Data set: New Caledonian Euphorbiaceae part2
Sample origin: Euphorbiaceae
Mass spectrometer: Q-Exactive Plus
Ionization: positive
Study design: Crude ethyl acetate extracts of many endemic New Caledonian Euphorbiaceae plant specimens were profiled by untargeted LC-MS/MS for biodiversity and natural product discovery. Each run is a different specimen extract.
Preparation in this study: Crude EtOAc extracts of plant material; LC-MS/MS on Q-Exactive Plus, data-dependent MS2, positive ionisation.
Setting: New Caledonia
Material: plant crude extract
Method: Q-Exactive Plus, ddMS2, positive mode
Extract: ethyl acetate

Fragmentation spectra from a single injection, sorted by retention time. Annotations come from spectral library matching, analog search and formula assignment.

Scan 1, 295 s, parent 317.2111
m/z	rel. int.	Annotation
93.0702	4097	C7H9+
105.0701	4985	C8H9+
107.0858	7656	C8H11+
109.1014	4802	C8H13+
119.0857	10000	C9H11+
133.1012	5044
145.1011	4114
161.0959	5083	C11H13O+
165.0909	6455	C10H13O2+
257.1898	4819	C18H25O+ loss of C2H4O2
Best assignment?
[M+H]+ of C20H28O3. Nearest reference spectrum 3,8,12,16-tetramethyl-7,18-dioxatricyclo[13.3.0.06,8]octadeca-2,11,15-trien-17-one, CC1=CCCC2(C)OC2CCC(C)=CC2OC(=O)C(C)=C2CC1; the fit is partial, so an isomer is as likely. Ambiguous: 7-ethenyl-1,4a,7-trimethyl-6-oxo-2,3,4,8,8a,9,10,10a-octahydrophenanthrene-1-carboxylic acid (C=CC1(C)CC2CCC3C(C)(C(=O)O)CCCC3(C)C2=CC1=O) fits too. Belongs to Phenylpropanoids and polyketides / Macrolides and analogues.

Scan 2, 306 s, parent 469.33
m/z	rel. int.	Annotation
69.0704	6377	C5H9+
81.0703	5542	C6H9+
95.0859	6973	C7H11+
107.0859	5864	C8H11+
109.1013	10000	C8H13+
119.0856	4807	C9H11+
121.1014	8950
123.1168	4917
133.1011	5063
135.1167	4619
Identity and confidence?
[M+H]+ of C30H44O4; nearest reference CC1(C(=O)O)CCC2(C)CCC3(C)C(=C2C1)CC(=O)C1C2(C)CCC(=O)C(C)(C)C2CCC13C, or a close isomer.

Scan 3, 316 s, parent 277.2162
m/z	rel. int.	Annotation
67.0549	2524	C5H7+
69.0705	1738	C5H9+
79.0548	5771	C6H7+
81.0704	3396	C6H9+
93.0703	10000	C7H9+
95.0859	3247	C7H11+
107.0859	6392	C8H11+
121.1014	7202
135.1169	5928
149.1326	2251	C11H17+
Annotation?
Lipid FA 18:3;O (C18H30O3, [M+H-H2O]+), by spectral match. Only the carbons, unsaturation and extra oxygens of the chain are known. Belongs to fatty acid.

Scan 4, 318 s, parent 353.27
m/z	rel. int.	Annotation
67.0548	8042	C5H7+
79.0547	3403	C6H7+
81.0704	10000	C6H9+
93.0703	6631	C7H9+
95.0859	8730	C7H11+
107.0858	5679	C8H11+
109.1014	4377	C8H13+
121.1013	5767
135.1168	4399
149.1325	3604	C11H17+
Which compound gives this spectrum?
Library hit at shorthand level: MG 18:3 | C21H36O4 | [M+H]+. Compound class: monoacylglycerol.

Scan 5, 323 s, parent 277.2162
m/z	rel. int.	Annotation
67.0549	2223	C5H7+
79.0547	5532	C6H7+
81.0703	3225	C6H9+
93.0703	10000	C7H9+
95.0859	2986	C7H11+
107.0858	6558	C8H11+
109.1015	1802	C8H13+
121.1014	6665
135.1169	6084
149.1326	2306	C11H17+
Which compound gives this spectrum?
FA 18:3;O, C18H30O3, [M+H-H2O]+ (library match). Compound class: fatty acid.

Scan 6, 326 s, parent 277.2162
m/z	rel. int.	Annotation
67.0549	2627	C5H7+
69.0704	2615	C5H9+
79.0547	4988	C6H7+
81.0703	4131	C6H9+
93.0703	10000	C7H9+
95.0860	3994	C7H11+
107.0858	6758	C8H11+
121.1013	6001
135.1168	8218
149.1325	3076	C11H17+
Which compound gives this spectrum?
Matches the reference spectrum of FA 18:3;O: C18H30O3, ion [M+H-H2O]+.

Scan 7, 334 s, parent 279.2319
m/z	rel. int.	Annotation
67.0548	7930	C5H7+
69.0704	1292	C5H9+
81.0703	10000	C6H9+
93.0702	1104	C7H9+
95.0859	9282	C7H11+
107.0857	1149	C8H11+
109.1014	3206	C8H13+
121.1013	1382
123.1169	1738
149.0233	1676
Best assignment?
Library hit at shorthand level: FA 18:2;O | C18H32O3 | [M+H-H2O]+.

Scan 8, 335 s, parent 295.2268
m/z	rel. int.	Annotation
57.0706	8853	C4H9+
67.0548	6562	C5H7+
81.0704	7646	C6H9+
83.0860	5679	C6H11+
93.0702	7178	C7H9+
95.0859	6978	C7H11+
107.0857	5942	C8H11+
109.1014	4355	C8H13+
121.1013	10000
135.1168	8989
What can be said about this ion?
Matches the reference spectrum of FA 18:3;O: C18H30O3, ion [M+H]+. (fatty acid)

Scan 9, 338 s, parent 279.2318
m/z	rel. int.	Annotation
67.0548	8047	C5H7+
69.0705	936	C5H9+
81.0703	10000	C6H9+
93.0703	958	C7H9+
95.0859	8682	C7H11+
107.0858	953	C8H11+
109.1014	3855	C8H13+
123.1169	1898
137.1324	858	C10H17+
149.0232	1418
Best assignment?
FA 18:2;O, C18H32O3, [M+H-H2O]+ (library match).

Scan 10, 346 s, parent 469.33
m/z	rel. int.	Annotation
95.0859	5483	C7H11+
107.0855	5063	C8H11+
109.1014	5117	C8H13+
121.1011	5889
133.1014	3979
147.1165	4087
149.0961	10000	C10H13O+
151.1116	3962
203.1424	3789
255.2104	6948
Best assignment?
C30H44O4, [M+H]+: CC1(C(=O)O)CCC2(C)CCC3(C)C(=C2C1)CC(=O)C1C2(C)CCC(=O)C(C)(C)C2CCC13C or an isomer (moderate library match).

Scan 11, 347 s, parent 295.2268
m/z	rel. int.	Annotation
55.0549	4458	C4H7+
57.0705	4600	C4H9+
67.0548	6577	C5H7+
69.0705	5386	C5H9+
71.0861	4656	C5H11+
81.0703	10000	C6H9+
83.0860	6138	C6H11+
93.0702	7842	C7H9+
95.0860	7026	C7H11+
111.0806	7627
Annotation?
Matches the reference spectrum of FA 18:3;O: C18H30O3, ion [M+H]+.

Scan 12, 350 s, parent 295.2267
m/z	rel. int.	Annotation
67.0549	5552	C5H7+
71.0862	10000	C5H11+
79.0549	5459	C6H7+
81.0704	7373	C6H9+
93.0703	8369	C7H9+
95.0859	5518	C7H11+
99.0808	6055	C6H11O+
107.0860	5264	C8H11+
135.1169	5571
179.1432	7715	C12H19O+
Identity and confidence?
[M+H]+ of FA 18:3;O, C18H30O3; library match, given at the level the spectrum supports. Compound class: fatty acid.

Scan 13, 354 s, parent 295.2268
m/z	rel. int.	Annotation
67.0548	5942	C5H7+
69.0704	4854	C5H9+
71.0861	10000	C5H11+
79.0547	4824	C6H7+
81.0704	7935	C6H9+
93.0702	7285	C7H9+
95.0859	6729	C7H11+
99.0808	6167	C6H11O+
107.0858	5415	C8H11+
109.1014	4749	C8H13+
Which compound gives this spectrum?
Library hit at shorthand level: FA 18:3;O | C18H30O3 | [M+H]+. Compound class: fatty acid.

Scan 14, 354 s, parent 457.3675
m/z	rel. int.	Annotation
95.0859	2135	C7H11+
107.0858	1888	C8H11+
109.1014	2400	C8H13+
119.0857	1914	C9H11+
121.1013	1825
133.1011	2407
147.1167	2629
189.1637	4390	C14H21+
235.1690	10000	C15H23O2+
457.3681	1775	C30H49O3+ precursor
What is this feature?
Oleanolic acid, C30H48O3, [M+H]+, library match (level 2). SMILES CC1(C)CCC2(C(=O)O)CCC3(C)C(=CCC4C5(C)CCC(O)C(C)(C)C5CCC43C)C2C1. (Prenol lipids)

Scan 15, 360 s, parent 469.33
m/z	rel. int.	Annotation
69.0705	4397	C5H9+
95.0859	7646	C7H11+
107.0858	5000	C8H11+
109.1014	6753	C8H13+
119.0855	5527	C9H11+
121.1013	6196
133.1013	4409
161.1326	4473	C12H17+
175.1479	9619	C13H19+
189.1636	10000	C14H21+
Annotation?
[M+H]+ of C30H44O4; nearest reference CC1(C(=O)O)CCC2(C)CCC3(C)C(=C2C1)CC(=O)C1C2(C)CCC(=O)C(C)(C)C2CCC13C, or a close isomer.

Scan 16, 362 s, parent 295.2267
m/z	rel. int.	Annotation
67.0549	7397	C5H7+
69.0705	9116	C5H9+
79.0547	6284	C6H7+
81.0339	5444	C5H5O+
81.0704	8818	C6H9+
93.0703	9170	C7H9+
95.0495	8564	C6H7O+
95.0860	5161	C7H11+
107.0858	9009	C8H11+
151.1116	10000	C10H15O+
Identity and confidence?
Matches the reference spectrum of FA 18:3;O: C18H30O3, ion [M+H]+. Class: fatty acid.

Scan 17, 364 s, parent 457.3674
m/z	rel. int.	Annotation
95.0859	3765	C7H11+
107.0858	2810	C8H11+
109.1014	5015	C8H13+
119.0856	2627	C9H11+
121.1013	3418
133.1012	3362
135.1169	2527
147.1167	3501
189.1637	5684	C14H21+
235.1690	10000	C15H23O2+
Best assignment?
Tentative: Oleanolic acid (C30H48O3, [M+H]+), CC1(C)CCC2(C(=O)O)CCC3(C)C(=CCC4C5(C)CCC(O)C(C)(C)C5CCC43C)C2C1, or a close isomer.

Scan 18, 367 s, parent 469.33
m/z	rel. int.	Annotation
69.0705	4883	C5H9+
81.0704	5796	C6H9+
95.0857	5688	C7H11+
107.0857	6616	C8H11+
109.1015	10000	C8H13+
119.0856	5469	C9H11+
121.1013	8018
133.1015	4534
159.1167	4685	C12H15+
301.1786	5405
Which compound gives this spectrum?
C30H44O4, [M+H]+: CC1(C(=O)O)CCC2(C)CCC3(C)C(=C2C1)CC(=O)C1C2(C)CCC(=O)C(C)(C)C2CCC13C or an isomer (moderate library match).

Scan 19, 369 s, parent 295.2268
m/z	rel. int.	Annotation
57.0706	4290	C4H9+
63.8922	7876
67.0548	5366	C5H7+
69.0705	5859	C5H9+
71.0861	10000	C5H11+
81.0703	7842	C6H9+
93.0701	5410	C7H9+
95.0859	6499	C7H11+
107.0857	5259	C8H11+
109.1014	4272	C8H13+
What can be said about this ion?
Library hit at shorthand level: FA 18:3;O | C18H30O3 | [M+H]+. The places of the oxygens and of any double bond are not determined. Class: fatty acid.

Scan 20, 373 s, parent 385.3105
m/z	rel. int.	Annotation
95.0859	5767	C7H11+
107.0859	4744	C8H11+
109.1014	5400	C8H13+
119.0856	2791	C9H11+
121.1013	10000
133.1012	3101
135.1168	6411
147.1167	3777
161.1322	2976	C12H17+
203.1792	2966	C15H23+
Annotation?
Level 2: Obeticholic acid | C26H44O4 | [M+H-2H2O]+ | CCC1C(O)C2C3CCC(C(C)CCC(=O)O)C3(C)CCC2C2(C)CCC(O)CC12

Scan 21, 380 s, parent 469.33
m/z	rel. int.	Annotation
69.0704	5015	C5H9+
95.0860	7969	C7H11+
107.0858	6411	C8H11+
109.1013	10000	C8H13+
119.0857	6216	C9H11+
121.1012	9688
133.1012	6729
135.1170	6094
159.1168	5093	C12H15+
187.1487	4839	C14H19+
Best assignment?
C30H44O4, [M+H]+: CC1(C(=O)O)CCC2(C)CCC3(C)C(=C2C1)CC(=O)C1C2(C)CCC(=O)C(C)(C)C2CCC13C or an isomer (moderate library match).

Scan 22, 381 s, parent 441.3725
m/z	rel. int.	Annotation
69.0705	4209	C5H9+
81.0704	4902	C6H9+
95.0859	7969	C7H11+
107.0858	5566	C8H11+
109.1014	10000	C8H13+
119.0857	3765	C9H11+
121.1013	5742
133.1012	4050
135.1168	4690
147.1167	4338
Which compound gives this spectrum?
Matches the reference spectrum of 22-Hydoxy-2-hopen-1-one. Formula C30H48O2, ion [M+H]+, structure CC(C)(O)C1CCC2(C)C1CCC1(C)C2CCC2C3(C)C(=O)C=CC(C)(C)C3CCC21C.

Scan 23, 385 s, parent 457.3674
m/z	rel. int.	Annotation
81.0703	2382	C6H9+
95.0859	3545	C7H11+
107.0858	2537	C8H11+
109.1014	3284	C8H13+
119.0857	2573	C9H11+
121.1013	3738
127.1118	2861
135.1167	3005
317.2470	3132
457.3672	10000	C30H49O3+ precursor
What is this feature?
Level 3: C30H48O3 | [M+H]+ | Ursolic acid or isomer | CC1CCC2(C(=O)O)CCC3(C)C(=CCC4C5(C)CCC(O)C(C)(C)C5CCC43C)C2C1C The isomer Oleanolic acid (CC1(C)CCC2(C(=O)O)CCC3(C)C(=CCC4C5(C)CCC(O)C(C)(C)C5CCC43C)C2C1) fits about as well.

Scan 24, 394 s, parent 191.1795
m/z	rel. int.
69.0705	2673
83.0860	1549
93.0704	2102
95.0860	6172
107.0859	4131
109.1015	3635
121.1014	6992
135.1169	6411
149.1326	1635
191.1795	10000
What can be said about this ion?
No annotation.

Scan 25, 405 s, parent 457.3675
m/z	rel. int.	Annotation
69.0705	7954	C5H9+
81.0703	5503	C6H9+
95.0859	8086	C7H11+
109.1014	7407	C8H13+
121.1013	5010
147.1167	4714
187.1481	4795	C14H19+
189.1636	4998	C14H21+
235.1691	10000	C15H23O2+
251.1632	7456
What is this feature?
Tentative: Oleanolic acid (C30H48O3, [M+H]+), CC1(C)CCC2(C(=O)O)CCC3(C)C(=CCC4C5(C)CCC(O)C(C)(C)C5CCC43C)C2C1, or a close isomer. (Lipids and lipid-like molecules > Prenol lipids)

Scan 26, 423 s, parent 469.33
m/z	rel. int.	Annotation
81.0704	4895	C6H9+
95.0859	9429	C7H11+
107.0860	7661	C8H11+
109.1015	6323	C8H13+
119.0857	6968	C9H11+
121.1013	10000
133.1013	6367
135.1168	5381
147.1169	5605
235.1691	7861
Identity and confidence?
C30H44O4, [M+H]+: CC1(C(=O)O)CCC2(C)CCC3(C)C(=C2C1)CC(=O)C1C2(C)CCC(=O)C(C)(C)C2CCC13C or an isomer (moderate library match).

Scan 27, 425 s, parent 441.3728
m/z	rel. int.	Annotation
81.0704	5103	C6H9+
95.0859	9136	C7H11+
107.0858	6323	C8H11+
109.1014	10000	C8H13+
121.1013	8799
123.1170	4639
133.1013	6372
135.1169	6826
147.1166	5342
161.1324	4395	C12H17+
Best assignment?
Tentative: 22-Hydoxy-2-hopen-1-one (C30H48O2, [M+H]+), C12CCC3C4(C)C(=O)C=CC(C)(C)C4CCC3(C)C1(C)CCC1C(C(C)(C)O)CCC12C, or a close isomer.

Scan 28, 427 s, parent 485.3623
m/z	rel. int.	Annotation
81.0704	4443	C6H9+
95.0859	10000	C7H11+
107.0858	4675	C8H11+
109.1015	6758	C8H13+
119.0857	4746	C9H11+
121.1014	7456
123.1171	4558
135.1170	5513
191.1793	6997
203.1432	5615
Annotation?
[M+H]+ of C31H48O4; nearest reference C12(C)CCC3(C)CCC(C)(C(=O)OC)CC3=C1CC(=O)C1C3(C)CCC(O)C(C)(C)C3CCC12C, or a close isomer. Could also be Methyl glycyrrhetinate (COC(=O)C1(C)CCC2(C)CCC3(C)C(=CC(=O)C4C5(C)CCC(O)C(C)(C)C5CCC43C)C2C1).

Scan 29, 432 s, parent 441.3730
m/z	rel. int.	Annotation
69.0705	3301	C5H9+
81.0704	3884	C6H9+
95.0860	5449	C7H11+
107.0859	3931	C8H11+
109.1015	5713	C8H13+
121.1014	10000
123.1170	5776
135.1169	3647
147.1168	4500
149.1325	3333	C11H17+
Which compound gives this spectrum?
Neutral formula C30H52O4 ([M+H-2H2O]+); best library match Protopanaxatriol, SMILES CC(C)=CCCC(C)(O)C1CCC2(C)C1C(O)CC1C3(C)CCC(O)C(C)(C)C3C(O)CC12C.

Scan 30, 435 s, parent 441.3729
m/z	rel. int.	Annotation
81.0704	4043	C6H9+
95.0859	6968	C7H11+
107.0857	4143	C8H11+
109.1015	6460	C8H13+
119.0858	3469	C9H11+
121.1013	10000
123.1170	5396
133.1012	3682
135.1170	4163
147.1168	4480
Annotation?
22-Hydoxy-2-hopen-1-one, C30H48O2, [M+H]+, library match (level 2). SMILES CC(C)(O)C1CCC2(C)C1CCC1(C)C2CCC2C3(C)C(=O)C=CC(C)(C)C3CCC21C Stereochemistry is not determined.
